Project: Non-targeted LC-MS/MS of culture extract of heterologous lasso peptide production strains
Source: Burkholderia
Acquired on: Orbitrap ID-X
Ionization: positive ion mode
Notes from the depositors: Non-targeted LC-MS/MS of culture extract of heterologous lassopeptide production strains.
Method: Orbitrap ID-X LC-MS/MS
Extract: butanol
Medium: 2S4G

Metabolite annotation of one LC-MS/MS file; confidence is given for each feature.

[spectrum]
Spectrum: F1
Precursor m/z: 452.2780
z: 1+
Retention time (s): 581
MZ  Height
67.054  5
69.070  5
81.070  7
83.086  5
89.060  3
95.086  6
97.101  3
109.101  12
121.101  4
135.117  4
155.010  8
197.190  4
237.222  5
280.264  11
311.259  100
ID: Main product ions: 311.259 C19H35O3+, 280.264 C18H34NO+, 155.010 C3H8O5P+, 109.101 C8H13+, 95.086 C7H11+, 81.070 C6H9+. Lipid: LPE 16:1 (C21H42NO7P, [M+H]+).

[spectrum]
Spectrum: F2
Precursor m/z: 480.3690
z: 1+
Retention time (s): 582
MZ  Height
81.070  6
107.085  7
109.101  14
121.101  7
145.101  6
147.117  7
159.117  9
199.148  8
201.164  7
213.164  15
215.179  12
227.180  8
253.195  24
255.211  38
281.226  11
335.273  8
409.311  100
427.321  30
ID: Fragments: 427.321 C28H43O3+, 409.311 C28H41O2+, 255.211 C19H27+, 253.195 C19H25+, 213.164 C16H21+, 109.101 C8H13+. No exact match. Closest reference: trihydroxycholestanoic acid, CC(CCCC(C)C1CCC2C3C(O)CC4CC(O)CCC4(C)C3CC(O)C12C)C(=O)O ([M+NH4]+ 468.3684), shifted by +12.0000 (+C). So [M+NH4]+ of C28H46O5. The scaffold is a hypothesis.

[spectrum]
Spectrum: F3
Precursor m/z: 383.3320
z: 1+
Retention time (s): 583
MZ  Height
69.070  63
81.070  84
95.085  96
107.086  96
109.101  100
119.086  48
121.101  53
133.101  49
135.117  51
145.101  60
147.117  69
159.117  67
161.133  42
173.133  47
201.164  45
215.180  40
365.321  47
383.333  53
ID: Main product ions: 159.117 C12H15+, 147.117 C11H15+, 109.101 C8H13+, 107.086 C8H11+, 95.085 C7H11+, 81.070 C6H9+. Formula only (level 4): ion C27H43O+; adduct uncertain.

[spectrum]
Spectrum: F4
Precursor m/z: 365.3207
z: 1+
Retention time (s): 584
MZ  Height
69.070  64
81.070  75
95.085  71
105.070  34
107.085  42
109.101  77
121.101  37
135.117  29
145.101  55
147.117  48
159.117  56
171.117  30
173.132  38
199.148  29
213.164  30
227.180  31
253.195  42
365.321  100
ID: Assigned ions: 159.117 C12H15+, 145.101 C11H13+, 109.101 C8H13+, 95.085 C7H11+, 81.070 C6H9+, 69.070 C5H9+. Ion formula C27H41+; adduct and structure open. Possibly an in-source product of F3.

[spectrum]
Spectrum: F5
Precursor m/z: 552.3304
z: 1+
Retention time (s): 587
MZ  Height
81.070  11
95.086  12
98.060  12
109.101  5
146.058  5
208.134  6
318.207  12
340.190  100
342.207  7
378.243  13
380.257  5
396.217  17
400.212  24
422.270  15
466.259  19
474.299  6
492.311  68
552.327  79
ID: Ion formula C31H47NNaO6+; adduct and structure open. This ion alone may not settle the call.

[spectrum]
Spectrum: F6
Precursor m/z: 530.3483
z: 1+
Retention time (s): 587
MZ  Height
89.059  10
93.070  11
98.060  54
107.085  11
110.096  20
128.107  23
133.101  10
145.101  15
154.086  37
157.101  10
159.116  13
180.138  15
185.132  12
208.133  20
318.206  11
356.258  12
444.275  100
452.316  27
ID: Peaks explained: 444.275 C26H38NO5+, 154.086 C8H12NO2+, 98.060 C5H8NO+. Ion formula C31H48NO6+; adduct and structure open.

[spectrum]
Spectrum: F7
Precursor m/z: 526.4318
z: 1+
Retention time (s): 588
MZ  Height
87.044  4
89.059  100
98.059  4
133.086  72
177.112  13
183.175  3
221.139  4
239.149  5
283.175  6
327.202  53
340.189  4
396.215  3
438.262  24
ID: Main product ions: 327.202 C14H31O8+, 283.175 C12H27O7+, 239.149 C10H23O6+. Likely formula C27H56O8 ([M+NH4]+, ion C27H60NO8+). Class: Organooxygen compounds.
Possible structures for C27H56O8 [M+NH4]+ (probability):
CCCCCCCCCCCCCOCCOCCOCCOCCOCCOCCOCCO, p=19%
CCCCCCCCCCCC(C)OCCOCCOCCOCCOCCOCCOCCO (in silico), p=10%
not listed, p=71%

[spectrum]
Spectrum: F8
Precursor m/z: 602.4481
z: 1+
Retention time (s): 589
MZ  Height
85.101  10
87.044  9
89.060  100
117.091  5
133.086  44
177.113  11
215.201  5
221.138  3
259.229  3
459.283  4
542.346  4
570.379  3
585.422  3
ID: Fragments: 215.201 C13H27O2+, 177.113 C8H17O4+, 133.086 C6H13O3+, 89.060 C4H9O2+, 87.044 C4H7O2+, 85.101 C6H13+. Level 3: related to the [M+NH4]+ ion of Polidocanol, CCCCCCCCCCCCOCCOCCOCCOCCOCCOCCOCCOCCOCCO, with +O -CH2 (+1.9793 Da). So [M+NH4]+ of C29H60O11. The formula is firmer than the structure.

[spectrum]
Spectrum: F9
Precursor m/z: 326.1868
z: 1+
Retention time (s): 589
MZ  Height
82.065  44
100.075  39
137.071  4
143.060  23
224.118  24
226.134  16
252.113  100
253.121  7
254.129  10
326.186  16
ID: Assigned ions: 252.113 C15H14N3O+, 82.065 C5H8N+. Likely formula C19H23N3O2 ([M+H]+, ion C19H24N3O2+).

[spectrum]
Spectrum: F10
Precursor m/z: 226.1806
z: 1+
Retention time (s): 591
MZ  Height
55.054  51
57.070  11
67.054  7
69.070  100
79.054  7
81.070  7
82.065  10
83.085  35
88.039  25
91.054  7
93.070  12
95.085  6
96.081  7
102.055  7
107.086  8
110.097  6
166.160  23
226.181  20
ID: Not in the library, but it fragments like Azacyclotridecan-2-one (O=C1CCCCCCCCCCCN1) offset by +27.9949 = +CO. Likely C13H23NO2, observed as [M+H]+. Treat the relationship as a lead only.

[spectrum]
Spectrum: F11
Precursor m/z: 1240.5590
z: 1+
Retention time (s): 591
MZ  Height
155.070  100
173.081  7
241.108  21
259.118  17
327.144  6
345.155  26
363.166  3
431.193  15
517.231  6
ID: Peaks explained: 345.155 C16H25O8+, 155.070 C8H11O3+. Likely formula C56H86O29 ([M+NH4]+, ion C56H90NO29+).
Possible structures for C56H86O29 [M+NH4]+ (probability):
CC(O)CC(=O)OC(C)CC(=O)OC(C)CC(=O)OC(C)CC(=O)OC(C)CC(=O)OC(C)CC(=O)OC(C)CC(=O)OC(C)CC(=O)OC(C)CC(=O)OC(C)CC(=O)OC(C)CC(=O)OC(C)CC(=O)OC(C)CC(=O)OC(C)CC(=O)O (in silico), p=21%
not listed, p=79%

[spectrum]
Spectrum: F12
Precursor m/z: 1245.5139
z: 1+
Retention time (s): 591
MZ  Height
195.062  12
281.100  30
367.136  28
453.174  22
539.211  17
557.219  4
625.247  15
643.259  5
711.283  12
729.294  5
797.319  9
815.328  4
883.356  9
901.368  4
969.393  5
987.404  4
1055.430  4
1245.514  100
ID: Main product ions: 883.356 C40H60NaO20+, 797.319 C36H54NaO18+, 453.174 C20H30NaO10+, 367.136 C16H24NaO8+, 281.100 C12H18NaO6+, 195.062 C8H12NaO4+. Likely formula C56H86O29 ([M+Na]+, ion C56H86NaO29+).
Possible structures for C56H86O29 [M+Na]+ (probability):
CC(O)CC(=O)OC(C)CC(=O)OC(C)CC(=O)OC(C)CC(=O)OC(C)CC(=O)OC(C)CC(=O)OC(C)CC(=O)OC(C)CC(=O)OC(C)CC(=O)OC(C)CC(=O)OC(C)CC(=O)OC(C)CC(=O)OC(C)CC(=O)OC(C)CC(=O)O (in silico), p=22%
not listed, p=78%

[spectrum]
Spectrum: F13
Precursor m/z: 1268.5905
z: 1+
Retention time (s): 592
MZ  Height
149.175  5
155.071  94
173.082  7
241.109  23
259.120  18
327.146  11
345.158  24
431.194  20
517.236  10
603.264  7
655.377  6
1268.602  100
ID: Unassigned.

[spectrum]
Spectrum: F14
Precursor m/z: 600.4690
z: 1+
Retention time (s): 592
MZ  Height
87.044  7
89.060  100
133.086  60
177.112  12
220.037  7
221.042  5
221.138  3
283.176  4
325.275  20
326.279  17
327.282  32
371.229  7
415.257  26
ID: Polidocanol, CCCCCCCCCCCCOCCOCCOCCOCCOCCOCCOCCOCCOCCO or a close isomer (C30H62O10, [M+NH4]+).
Possible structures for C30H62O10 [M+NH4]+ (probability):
Polidocanol, CCCCCCCCCCCCOCCOCCOCCOCCOCCOCCOCCOCCOCCO, p=40%
not listed, p=60%

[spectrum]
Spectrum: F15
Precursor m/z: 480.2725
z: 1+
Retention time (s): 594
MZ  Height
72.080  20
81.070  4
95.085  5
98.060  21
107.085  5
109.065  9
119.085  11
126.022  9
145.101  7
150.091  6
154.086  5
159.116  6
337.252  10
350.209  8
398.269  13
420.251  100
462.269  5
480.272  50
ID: Fragments: 420.251 C25H35NNaO3+, 398.269 C25H36NO3+, 98.060 C5H8NO+, 72.080 C4H10N+. Likely formula C27H39NO5 ([M+Na]+, ion C27H39NNaO5+).

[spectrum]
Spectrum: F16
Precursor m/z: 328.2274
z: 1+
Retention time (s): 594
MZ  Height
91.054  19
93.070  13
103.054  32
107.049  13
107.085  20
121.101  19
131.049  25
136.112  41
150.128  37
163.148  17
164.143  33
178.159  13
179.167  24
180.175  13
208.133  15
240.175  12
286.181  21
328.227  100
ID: Main product ions: 164.143 C11H18N+, 150.128 C10H16N+, 136.112 C9H14N+, 103.054 C8H7+. Likely formula C21H29NO2 ([M+H]+, ion C21H30NO2+).

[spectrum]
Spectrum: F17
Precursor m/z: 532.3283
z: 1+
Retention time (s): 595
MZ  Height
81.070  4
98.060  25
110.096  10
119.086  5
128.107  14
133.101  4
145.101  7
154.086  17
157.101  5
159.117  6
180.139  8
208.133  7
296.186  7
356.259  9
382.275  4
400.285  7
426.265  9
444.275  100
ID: Fragment formulas: 444.275 C26H38NO5+, 426.265 C26H36NO4+, 154.086 C8H12NO2+, 128.107 C7H14NO+, 110.096 C7H12N+, 98.060 C5H8NO+. Ion formula C30H46NO7+; adduct and structure open.

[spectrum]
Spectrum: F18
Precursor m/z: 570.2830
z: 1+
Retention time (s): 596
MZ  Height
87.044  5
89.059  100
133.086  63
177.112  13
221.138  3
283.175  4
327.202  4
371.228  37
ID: Ion formula C30H45KNO7+; adduct and structure open. This ion alone may not settle the call.

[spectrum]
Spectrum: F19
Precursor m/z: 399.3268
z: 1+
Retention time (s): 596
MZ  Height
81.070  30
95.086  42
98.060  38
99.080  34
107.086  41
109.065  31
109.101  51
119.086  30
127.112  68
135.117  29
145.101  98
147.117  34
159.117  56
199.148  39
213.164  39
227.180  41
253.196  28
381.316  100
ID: Assigned ions: 381.316 C27H41O+, 159.117 C12H15+, 145.101 C11H13+, 127.112 C8H15O+, 109.101 C8H13+, 95.086 C7H11+. Ion formula C27H43O2+; adduct and structure open.

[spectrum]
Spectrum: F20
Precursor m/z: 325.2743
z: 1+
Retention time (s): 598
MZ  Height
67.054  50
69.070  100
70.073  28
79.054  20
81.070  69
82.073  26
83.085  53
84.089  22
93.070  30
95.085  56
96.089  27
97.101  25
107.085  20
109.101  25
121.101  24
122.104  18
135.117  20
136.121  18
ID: Main product ions: 95.085 C7H11+, 93.070 C7H9+, 83.085 C6H11+, 81.070 C6H9+, 69.070 C5H9+, 67.054 C5H7+. Ion formula C20H37O3+; adduct and structure open. May be an in-source fragment.

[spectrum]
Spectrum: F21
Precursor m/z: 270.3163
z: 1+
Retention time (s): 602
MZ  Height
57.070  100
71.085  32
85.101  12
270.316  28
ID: Fragments: 85.101 C6H13+, 71.085 C5H11+, 57.070 C4H9+. Ion formula C18H40N+; adduct and structure open. Class: Organonitrogen compounds.

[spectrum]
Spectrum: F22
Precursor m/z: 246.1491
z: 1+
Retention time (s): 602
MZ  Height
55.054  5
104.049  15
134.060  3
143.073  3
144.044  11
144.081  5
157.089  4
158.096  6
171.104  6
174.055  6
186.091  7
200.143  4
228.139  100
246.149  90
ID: Assigned ions: 228.139 C15H18NO+, 104.049 C7H6N+. Likely formula C15H19NO2 ([M+H]+, ion C15H20NO2+).

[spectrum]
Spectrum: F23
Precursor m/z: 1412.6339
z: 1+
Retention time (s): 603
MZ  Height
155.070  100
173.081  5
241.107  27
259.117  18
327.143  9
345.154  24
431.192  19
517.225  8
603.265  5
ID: Unassigned.

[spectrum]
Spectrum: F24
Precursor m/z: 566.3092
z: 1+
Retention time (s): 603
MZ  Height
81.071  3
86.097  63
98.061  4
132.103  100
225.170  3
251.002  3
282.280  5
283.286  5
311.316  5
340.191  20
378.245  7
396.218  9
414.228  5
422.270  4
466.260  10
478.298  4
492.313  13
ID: Unassigned.

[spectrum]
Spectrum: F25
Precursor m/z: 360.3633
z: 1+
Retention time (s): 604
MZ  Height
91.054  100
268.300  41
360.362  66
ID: Fragments: 268.300 C18H38N+, 91.054 C7H7+. Cetalkonium, CCCCCCCCCCCCCCCC[N+](C)(C)Cc1ccccc1 or a close isomer (C25H46N, [M]+).
Possible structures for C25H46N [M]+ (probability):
Cetalkonium, CCCCCCCCCCCCCCCC[N+](C)(C)Cc1ccccc1, p=97%
not listed, p=3%

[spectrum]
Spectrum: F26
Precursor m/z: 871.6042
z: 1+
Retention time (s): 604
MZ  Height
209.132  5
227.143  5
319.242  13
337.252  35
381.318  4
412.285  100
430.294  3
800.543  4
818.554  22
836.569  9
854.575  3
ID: No confident match or formula.

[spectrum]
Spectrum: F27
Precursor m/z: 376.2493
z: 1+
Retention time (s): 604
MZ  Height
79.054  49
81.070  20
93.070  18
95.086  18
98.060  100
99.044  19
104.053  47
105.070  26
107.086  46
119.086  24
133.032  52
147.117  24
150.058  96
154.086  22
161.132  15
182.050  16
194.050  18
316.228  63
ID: Ion formula C22H34NO4+; adduct and structure open.

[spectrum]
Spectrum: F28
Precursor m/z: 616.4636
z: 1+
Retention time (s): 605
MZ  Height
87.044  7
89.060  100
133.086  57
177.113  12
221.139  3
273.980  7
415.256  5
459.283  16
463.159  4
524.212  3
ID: Assigned ions: 177.113 C8H17O4+, 133.086 C6H13O3+, 89.060 C4H9O2+. Likely formula C30H62O11 ([M+NH4]+, ion C30H66NO11+). Class: Organooxygen compounds.
Possible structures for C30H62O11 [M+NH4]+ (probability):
CCCCCCCCCCOCCOCCOCCOCCOCCOCCOCCOCCOCCOCCO, p=60%
not listed, p=40%

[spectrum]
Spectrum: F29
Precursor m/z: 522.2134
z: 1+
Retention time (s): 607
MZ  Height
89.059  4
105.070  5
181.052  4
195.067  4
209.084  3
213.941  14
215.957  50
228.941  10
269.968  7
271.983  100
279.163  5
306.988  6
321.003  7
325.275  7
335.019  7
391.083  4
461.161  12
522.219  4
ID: Unassigned.
